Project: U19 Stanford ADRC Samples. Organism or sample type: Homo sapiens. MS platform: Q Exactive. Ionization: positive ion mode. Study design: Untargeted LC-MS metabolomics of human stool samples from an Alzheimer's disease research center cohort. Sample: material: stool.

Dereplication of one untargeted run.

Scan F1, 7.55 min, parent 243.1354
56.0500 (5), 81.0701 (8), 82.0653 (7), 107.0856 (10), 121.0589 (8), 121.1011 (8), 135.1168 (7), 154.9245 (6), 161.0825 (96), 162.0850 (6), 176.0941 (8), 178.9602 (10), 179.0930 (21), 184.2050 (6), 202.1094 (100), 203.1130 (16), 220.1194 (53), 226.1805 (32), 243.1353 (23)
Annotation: Ion formula C12H15N6+; adduct and structure open. This ion alone may not settle the call.
Peak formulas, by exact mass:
  56.0500 C3H6N+
  81.0701 C6H9+
  82.0653 C5H8N+
  107.0856 C8H11+
  161.0825 C8H9N4+
  176.0941 C8H10N5+
  202.1094 C10H12N5+
  243.1353 C12H15N6+ (precursor)

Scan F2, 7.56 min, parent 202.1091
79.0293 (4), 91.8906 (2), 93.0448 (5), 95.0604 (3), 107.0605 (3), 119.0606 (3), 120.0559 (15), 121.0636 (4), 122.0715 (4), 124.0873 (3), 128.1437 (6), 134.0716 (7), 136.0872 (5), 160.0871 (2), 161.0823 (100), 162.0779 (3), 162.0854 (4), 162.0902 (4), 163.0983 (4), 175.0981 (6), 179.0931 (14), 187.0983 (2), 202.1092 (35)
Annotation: Ion formula C10H12N5+; adduct and structure open.
Peak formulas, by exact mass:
  79.0293 C4H3N2+
  93.0448 C5H5N2+
  120.0559 C6H6N3+
  134.0716 C7H8N3+
  136.0872 C7H10N3+
  161.0823 C8H9N4+
  163.0983 C8H11N4+
  175.0981 C9H11N4+
  202.1092 C10H12N5+ (precursor)

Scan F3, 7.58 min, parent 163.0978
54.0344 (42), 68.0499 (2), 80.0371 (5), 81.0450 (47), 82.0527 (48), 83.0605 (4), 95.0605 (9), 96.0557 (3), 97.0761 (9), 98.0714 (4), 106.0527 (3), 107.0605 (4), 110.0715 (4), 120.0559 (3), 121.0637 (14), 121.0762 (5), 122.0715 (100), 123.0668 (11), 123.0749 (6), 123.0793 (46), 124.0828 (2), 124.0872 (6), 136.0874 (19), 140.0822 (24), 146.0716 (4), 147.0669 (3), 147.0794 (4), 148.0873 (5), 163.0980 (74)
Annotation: Ion formula C8H11N4+; adduct and structure open.
Peak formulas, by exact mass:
  54.0344 C3H4N+
  81.0450 C4H5N2+
  95.0605 C5H7N2+
  97.0761 C5H9N2+
  107.0605 C6H7N2+
  110.0715 C5H8N3+
  121.0637 C6H7N3+•
  121.0762 C7H9N2+
  122.0715 C6H8N3+
  123.0668 C5H7N4+
  123.0793 C6H9N3+•
  124.0872 C6H10N3+
  136.0874 C7H10N3+
  146.0716 C8H8N3+
  163.0980 C8H11N4+ (precursor)

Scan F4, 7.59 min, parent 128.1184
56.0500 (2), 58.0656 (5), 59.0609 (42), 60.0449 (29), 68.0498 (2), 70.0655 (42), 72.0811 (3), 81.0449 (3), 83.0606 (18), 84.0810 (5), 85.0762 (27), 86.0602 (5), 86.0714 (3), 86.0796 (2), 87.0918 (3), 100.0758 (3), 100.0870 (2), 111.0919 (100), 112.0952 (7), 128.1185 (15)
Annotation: Ion formula C6H14N3+; adduct and structure open.
Structure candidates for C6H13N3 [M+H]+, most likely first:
  2-(2-methyl-4,5-dihydroimidazol-1-yl)ethanamine, CC1=NCCN1CCN, p=0.10
  none of these, p=0.90
Peak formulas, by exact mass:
  58.0656 C3H8N+
  59.0609 C2H7N2+
  70.0655 C4H8N+
  83.0606 C4H7N2+
  84.0810 C5H10N+
  85.0762 C4H9N2+
  111.0919 C6H11N2+
  128.1185 C6H14N3+ (precursor)

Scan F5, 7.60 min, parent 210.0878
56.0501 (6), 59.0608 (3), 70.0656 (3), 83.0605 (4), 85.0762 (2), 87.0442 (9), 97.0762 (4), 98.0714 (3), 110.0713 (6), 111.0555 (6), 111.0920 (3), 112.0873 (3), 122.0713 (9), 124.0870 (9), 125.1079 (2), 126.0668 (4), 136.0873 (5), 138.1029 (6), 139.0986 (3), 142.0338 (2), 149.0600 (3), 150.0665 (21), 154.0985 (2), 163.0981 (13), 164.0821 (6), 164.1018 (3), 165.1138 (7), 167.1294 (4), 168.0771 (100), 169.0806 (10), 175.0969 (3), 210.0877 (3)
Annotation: Ion formula C9H12N3O3+; adduct and structure open.
Peak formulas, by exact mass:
  56.0501 C3H6N+
  87.0442 C4H7O2+
  97.0762 C5H9N2+
  110.0713 C5H8N3+
  111.0555 C5H7N2O+
  122.0713 C6H8N3+
  124.0870 C6H10N3+
  136.0873 C7H10N3+
  138.1029 C7H12N3+
  150.0665 C7H8N3O+
  164.0821 C8H10N3O+
  168.0771 C7H10N3O2+
  210.0877 C9H12N3O3+ (precursor)

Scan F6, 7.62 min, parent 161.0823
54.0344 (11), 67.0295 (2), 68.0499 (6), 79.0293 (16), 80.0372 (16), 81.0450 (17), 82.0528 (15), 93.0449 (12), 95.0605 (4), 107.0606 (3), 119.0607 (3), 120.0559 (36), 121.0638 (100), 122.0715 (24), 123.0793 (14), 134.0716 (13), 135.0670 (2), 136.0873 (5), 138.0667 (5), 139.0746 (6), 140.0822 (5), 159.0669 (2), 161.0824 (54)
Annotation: Ion formula C8H9N4+; adduct and structure open.
Peak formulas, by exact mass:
  54.0344 C3H4N+
  68.0499 C4H6N+
  79.0293 C4H3N2+
  80.0372 C4H4N2+•
  81.0450 C4H5N2+
  93.0449 C5H5N2+
  120.0559 C6H6N3+
  121.0638 C6H7N3+•
  122.0715 C6H8N3+
  134.0716 C7H8N3+
  161.0824 C8H9N4+ (precursor)

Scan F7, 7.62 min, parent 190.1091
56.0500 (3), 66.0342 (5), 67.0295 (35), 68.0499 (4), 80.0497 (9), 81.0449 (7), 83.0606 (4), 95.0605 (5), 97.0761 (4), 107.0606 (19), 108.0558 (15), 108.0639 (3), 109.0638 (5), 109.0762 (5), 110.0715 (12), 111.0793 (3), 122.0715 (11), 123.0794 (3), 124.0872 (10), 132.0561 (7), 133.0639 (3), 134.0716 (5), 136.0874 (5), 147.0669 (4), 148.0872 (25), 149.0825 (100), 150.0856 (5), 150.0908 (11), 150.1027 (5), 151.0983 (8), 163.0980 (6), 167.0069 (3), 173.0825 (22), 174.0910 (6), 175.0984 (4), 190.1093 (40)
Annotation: Ion formula C9H12N5+; adduct and structure open.
Peak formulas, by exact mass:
  66.0342 C4H4N+
  67.0295 C3H3N2+
  80.0497 C5H6N+
  81.0449 C4H5N2+
  95.0605 C5H7N2+
  107.0606 C6H7N2+
  108.0558 C5H6N3+
  109.0762 C6H9N2+
  110.0715 C5H8N3+
  122.0715 C6H8N3+
  124.0872 C6H10N3+
  132.0561 C7H6N3+
  134.0716 C7H8N3+
  136.0874 C7H10N3+
  148.0872 C8H10N3+
  149.0825 C7H9N4+
  150.0908 C7H10N4+•
  150.1027 C8H12N3+
  151.0983 C7H11N4+
  163.0980 C8H11N4+
  173.0825 C9H9N4+
  190.1093 C9H12N5+ (precursor)

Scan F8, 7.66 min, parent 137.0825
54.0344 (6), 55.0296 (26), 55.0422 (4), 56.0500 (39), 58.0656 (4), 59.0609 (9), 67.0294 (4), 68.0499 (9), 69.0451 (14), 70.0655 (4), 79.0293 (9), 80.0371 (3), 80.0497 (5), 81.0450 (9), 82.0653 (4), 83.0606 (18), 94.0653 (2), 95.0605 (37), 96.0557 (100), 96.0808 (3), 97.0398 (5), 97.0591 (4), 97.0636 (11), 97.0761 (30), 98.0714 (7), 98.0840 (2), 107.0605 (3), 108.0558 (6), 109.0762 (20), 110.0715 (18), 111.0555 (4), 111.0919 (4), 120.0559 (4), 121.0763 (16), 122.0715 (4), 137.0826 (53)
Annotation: Ion formula C6H9N4+; adduct and structure open.
Peak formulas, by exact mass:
  54.0344 C3H4N+
  55.0296 C2H3N2+
  56.0500 C3H6N+
  59.0609 C2H7N2+
  68.0499 C4H6N+
  69.0451 C3H5N2+
  70.0655 C4H8N+
  79.0293 C4H3N2+
  80.0497 C5H6N+
  81.0450 C4H5N2+
  82.0653 C5H8N+
  83.0606 C4H7N2+
  95.0605 C5H7N2+
  96.0557 C4H6N3+
  97.0761 C5H9N2+
  98.0714 C4H8N3+
  108.0558 C5H6N3+
  110.0715 C5H8N3+
  120.0559 C6H6N3+
  137.0826 C6H9N4+ (precursor)

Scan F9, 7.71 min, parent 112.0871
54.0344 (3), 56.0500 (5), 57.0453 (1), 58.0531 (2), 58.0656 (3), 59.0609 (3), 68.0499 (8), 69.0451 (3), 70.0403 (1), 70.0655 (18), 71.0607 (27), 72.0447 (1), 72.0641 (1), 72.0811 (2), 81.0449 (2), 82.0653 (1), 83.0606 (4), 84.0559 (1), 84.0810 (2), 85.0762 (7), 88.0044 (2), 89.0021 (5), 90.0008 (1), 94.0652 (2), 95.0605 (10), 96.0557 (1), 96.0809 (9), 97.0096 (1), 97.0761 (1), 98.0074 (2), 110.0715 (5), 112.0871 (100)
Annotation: Ion formula C5H10N3+; adduct and structure open.
Peak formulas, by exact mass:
  54.0344 C3H4N+
  56.0500 C3H6N+
  58.0656 C3H8N+
  59.0609 C2H7N2+
  68.0499 C4H6N+
  69.0451 C3H5N2+
  70.0655 C4H8N+
  71.0607 C3H7N2+
  72.0811 C4H10N+
  81.0449 C4H5N2+
  83.0606 C4H7N2+
  85.0762 C4H9N2+
  95.0605 C5H7N2+
  112.0871 C5H10N3+ (precursor)

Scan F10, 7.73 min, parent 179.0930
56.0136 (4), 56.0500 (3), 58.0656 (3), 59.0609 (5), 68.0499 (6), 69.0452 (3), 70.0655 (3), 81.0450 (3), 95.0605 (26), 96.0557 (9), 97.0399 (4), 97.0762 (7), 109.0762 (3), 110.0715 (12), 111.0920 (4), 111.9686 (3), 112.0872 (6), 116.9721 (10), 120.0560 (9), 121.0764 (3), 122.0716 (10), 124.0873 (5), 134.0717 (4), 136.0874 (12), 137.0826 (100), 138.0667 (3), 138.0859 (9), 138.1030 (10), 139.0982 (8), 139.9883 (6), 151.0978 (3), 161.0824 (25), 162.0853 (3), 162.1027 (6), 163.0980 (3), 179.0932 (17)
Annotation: Ion formula C8H11N4O+; adduct and structure open.
Peak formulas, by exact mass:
  56.0136 C2H2NO+
  59.0609 C2H7N2+
  68.0499 C4H6N+
  95.0605 C5H7N2+
  96.0557 C4H6N3+
  97.0399 C4H5N2O+
  97.0762 C5H9N2+
  110.0715 C5H8N3+
  112.0872 C5H10N3+
  120.0560 C6H6N3+
  122.0716 C6H8N3+
  124.0873 C6H10N3+
  134.0717 C7H8N3+
  136.0874 C7H10N3+
  137.0826 C6H9N4+
  161.0824 C8H9N4+
  179.0932 C8H11N4O+ (precursor)

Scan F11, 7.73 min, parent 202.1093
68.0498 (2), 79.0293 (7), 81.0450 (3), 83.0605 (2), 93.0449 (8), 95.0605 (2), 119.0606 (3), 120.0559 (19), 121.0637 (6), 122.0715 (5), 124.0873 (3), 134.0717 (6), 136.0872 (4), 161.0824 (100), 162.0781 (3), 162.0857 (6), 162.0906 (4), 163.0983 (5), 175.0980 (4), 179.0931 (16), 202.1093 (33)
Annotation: Ion formula C10H12N5+; adduct and structure open.
Peak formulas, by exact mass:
  79.0293 C4H3N2+
  93.0449 C5H5N2+
  120.0559 C6H6N3+
  122.0715 C6H8N3+
  134.0717 C7H8N3+
  161.0824 C8H9N4+
  163.0983 C8H11N4+
  175.0980 C9H11N4+
  202.1093 C10H12N5+ (precursor)

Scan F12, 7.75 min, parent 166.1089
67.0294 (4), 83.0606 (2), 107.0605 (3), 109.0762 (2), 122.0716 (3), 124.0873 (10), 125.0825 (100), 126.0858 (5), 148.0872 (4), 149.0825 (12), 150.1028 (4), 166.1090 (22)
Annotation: Ion formula C7H12N5+; adduct and structure open.
Peak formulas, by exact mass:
  67.0294 C3H3N2+
  124.0873 C6H10N3+
  125.0825 C5H9N4+
  149.0825 C7H9N4+
  166.1090 C7H12N5+ (precursor)

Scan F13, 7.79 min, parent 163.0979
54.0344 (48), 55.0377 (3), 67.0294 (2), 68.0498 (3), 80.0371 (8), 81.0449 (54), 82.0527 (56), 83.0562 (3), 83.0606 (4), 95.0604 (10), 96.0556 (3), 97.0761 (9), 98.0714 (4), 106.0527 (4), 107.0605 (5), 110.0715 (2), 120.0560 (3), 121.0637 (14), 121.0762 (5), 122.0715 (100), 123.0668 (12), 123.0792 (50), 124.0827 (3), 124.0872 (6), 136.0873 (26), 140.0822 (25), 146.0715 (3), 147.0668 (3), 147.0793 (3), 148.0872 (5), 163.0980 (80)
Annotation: Ion formula C8H11N4+; adduct and structure open.
Peak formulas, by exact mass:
  54.0344 C3H4N+
  81.0449 C4H5N2+
  83.0606 C4H7N2+
  95.0604 C5H7N2+
  97.0761 C5H9N2+
  98.0714 C4H8N3+
  107.0605 C6H7N2+
  121.0637 C6H7N3+•
  121.0762 C7H9N2+
  122.0715 C6H8N3+
  123.0668 C5H7N4+
  123.0792 C6H9N3+•
  124.0872 C6H10N3+
  136.0873 C7H10N3+
  163.0980 C8H11N4+ (precursor)

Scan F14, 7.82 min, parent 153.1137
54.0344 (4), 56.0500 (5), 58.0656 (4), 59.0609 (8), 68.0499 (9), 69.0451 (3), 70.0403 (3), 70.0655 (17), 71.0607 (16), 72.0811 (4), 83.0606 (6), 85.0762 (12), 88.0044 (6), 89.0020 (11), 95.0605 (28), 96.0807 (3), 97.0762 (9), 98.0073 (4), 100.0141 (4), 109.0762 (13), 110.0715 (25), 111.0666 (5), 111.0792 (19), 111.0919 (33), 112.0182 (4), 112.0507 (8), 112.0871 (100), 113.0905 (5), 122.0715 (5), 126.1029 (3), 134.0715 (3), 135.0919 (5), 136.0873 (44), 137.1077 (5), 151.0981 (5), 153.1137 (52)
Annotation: Ion formula C7H13N4+; adduct and structure open.
Peak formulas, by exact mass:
  56.0500 C3H6N+
  59.0609 C2H7N2+
  68.0499 C4H6N+
  70.0655 C4H8N+
  71.0607 C3H7N2+
  83.0606 C4H7N2+
  85.0762 C4H9N2+
  95.0605 C5H7N2+
  97.0762 C5H9N2+
  109.0762 C6H9N2+
  110.0715 C5H8N3+
  111.0666 C4H7N4+
  111.0919 C6H11N2+
  112.0871 C5H10N3+
  122.0715 C6H8N3+
  136.0873 C7H10N3+
  153.1137 C7H13N4+ (precursor)

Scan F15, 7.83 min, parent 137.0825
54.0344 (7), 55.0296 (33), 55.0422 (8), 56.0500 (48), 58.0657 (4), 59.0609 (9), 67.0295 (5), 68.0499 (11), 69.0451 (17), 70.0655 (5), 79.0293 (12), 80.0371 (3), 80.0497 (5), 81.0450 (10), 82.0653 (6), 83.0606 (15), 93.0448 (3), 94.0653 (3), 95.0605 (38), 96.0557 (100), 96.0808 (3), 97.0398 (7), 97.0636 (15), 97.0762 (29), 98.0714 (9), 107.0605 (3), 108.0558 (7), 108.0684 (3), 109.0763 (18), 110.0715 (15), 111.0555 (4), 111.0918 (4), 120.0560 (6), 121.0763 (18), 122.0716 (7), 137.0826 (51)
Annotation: Ion formula C6H9N4+; adduct and structure open.
Peak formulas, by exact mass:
  54.0344 C3H4N+
  55.0296 C2H3N2+
  56.0500 C3H6N+
  59.0609 C2H7N2+
  67.0295 C3H3N2+
  68.0499 C4H6N+
  69.0451 C3H5N2+
  70.0655 C4H8N+
  79.0293 C4H3N2+
  80.0497 C5H6N+
  81.0450 C4H5N2+
  82.0653 C5H8N+
  83.0606 C4H7N2+
  95.0605 C5H7N2+
  96.0557 C4H6N3+
  97.0762 C5H9N2+
  98.0714 C4H8N3+
  108.0558 C5H6N3+
  110.0715 C5H8N3+
  120.0560 C6H6N3+
  137.0826 C6H9N4+ (precursor)

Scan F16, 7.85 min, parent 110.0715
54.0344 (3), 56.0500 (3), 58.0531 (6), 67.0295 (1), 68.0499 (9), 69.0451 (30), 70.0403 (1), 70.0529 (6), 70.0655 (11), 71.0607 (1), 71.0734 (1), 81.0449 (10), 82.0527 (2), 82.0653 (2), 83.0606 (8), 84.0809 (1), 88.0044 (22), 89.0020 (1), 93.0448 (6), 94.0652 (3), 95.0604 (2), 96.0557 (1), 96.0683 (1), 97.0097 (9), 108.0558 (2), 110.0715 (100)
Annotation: Ion formula C5H8N3+; adduct and structure open.
Peak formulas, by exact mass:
  54.0344 C3H4N+
  56.0500 C3H6N+
  68.0499 C4H6N+
  69.0451 C3H5N2+
  70.0655 C4H8N+
  71.0607 C3H7N2+
  81.0449 C4H5N2+
  83.0606 C4H7N2+
  93.0448 C5H5N2+
  96.0557 C4H6N3+
  110.0715 C5H8N3+ (precursor)

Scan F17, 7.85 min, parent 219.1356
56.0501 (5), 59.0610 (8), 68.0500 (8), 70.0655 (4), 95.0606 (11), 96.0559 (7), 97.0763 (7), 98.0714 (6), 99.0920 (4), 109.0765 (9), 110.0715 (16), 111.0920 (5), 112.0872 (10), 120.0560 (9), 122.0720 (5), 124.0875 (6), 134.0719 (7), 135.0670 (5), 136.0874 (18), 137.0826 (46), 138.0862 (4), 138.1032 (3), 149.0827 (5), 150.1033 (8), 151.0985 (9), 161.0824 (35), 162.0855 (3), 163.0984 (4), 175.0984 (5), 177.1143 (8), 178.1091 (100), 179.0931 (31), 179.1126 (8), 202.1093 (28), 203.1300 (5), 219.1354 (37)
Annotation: Ion formula C10H15N6+; adduct and structure open.
Peak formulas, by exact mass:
  56.0501 C3H6N+
  59.0610 C2H7N2+
  68.0500 C4H6N+
  95.0606 C5H7N2+
  96.0559 C4H6N3+
  97.0763 C5H9N2+
  98.0714 C4H8N3+
  109.0765 C6H9N2+
  110.0715 C5H8N3+
  111.0920 C6H11N2+
  112.0872 C5H10N3+
  120.0560 C6H6N3+
  122.0720 C6H8N3+
  124.0875 C6H10N3+
  134.0719 C7H8N3+
  135.0670 C6H7N4+
  136.0874 C7H10N3+
  137.0826 C6H9N4+
  149.0827 C7H9N4+
  150.1033 C8H12N3+
  151.0985 C7H11N4+
  161.0824 C8H9N4+
  163.0984 C8H11N4+
  175.0984 C9H11N4+
  178.1091 C8H12N5+
  202.1093 C10H12N5+
  219.1354 C10H15N6+ (precursor)

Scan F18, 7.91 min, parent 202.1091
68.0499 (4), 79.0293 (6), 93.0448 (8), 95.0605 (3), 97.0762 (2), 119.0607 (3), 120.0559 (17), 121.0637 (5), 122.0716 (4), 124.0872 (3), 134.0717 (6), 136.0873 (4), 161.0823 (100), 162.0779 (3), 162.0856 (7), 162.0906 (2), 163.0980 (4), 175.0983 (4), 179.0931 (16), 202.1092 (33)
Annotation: Ion formula C10H12N5+; adduct and structure open.
Peak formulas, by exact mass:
  79.0293 C4H3N2+
  93.0448 C5H5N2+
  120.0559 C6H6N3+
  134.0717 C7H8N3+
  161.0823 C8H9N4+
  202.1092 C10H12N5+ (precursor)
